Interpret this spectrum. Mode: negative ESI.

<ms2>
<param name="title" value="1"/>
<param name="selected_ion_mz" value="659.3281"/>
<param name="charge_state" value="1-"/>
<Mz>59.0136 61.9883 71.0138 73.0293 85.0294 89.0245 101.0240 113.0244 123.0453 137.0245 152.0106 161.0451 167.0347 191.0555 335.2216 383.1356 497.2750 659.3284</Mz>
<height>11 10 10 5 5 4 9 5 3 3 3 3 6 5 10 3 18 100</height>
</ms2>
Composition C32H51O14-; not identified further. Estimated probability 0.99. Collision energy 27.5.
Fragment ions: 59.0136 = C2H3O2-; 71.0138 = C3H3O2-; 73.0293 = C3H5O2-; 85.0294 = C4H5O2-; 89.0245 = C3H5O3-; 101.0240 = C4H5O3-; 113.0244 = C5H5O3-; 123.0453 = C7H7O2-; 137.0245 = C7H5O3-; 152.0106 = C7H4O4-•; 161.0451 = C6H9O5-; 167.0347 = C8H7O4-; 191.0555 = C7H11O6-; 383.1356 = C18H23O9-; 497.2750 = C26H41O9-; 659.3284 = C32H51O14- precursor

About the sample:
Organism listed for the study: Stemona japonica
Mass spectrometer: Q Exactive
Data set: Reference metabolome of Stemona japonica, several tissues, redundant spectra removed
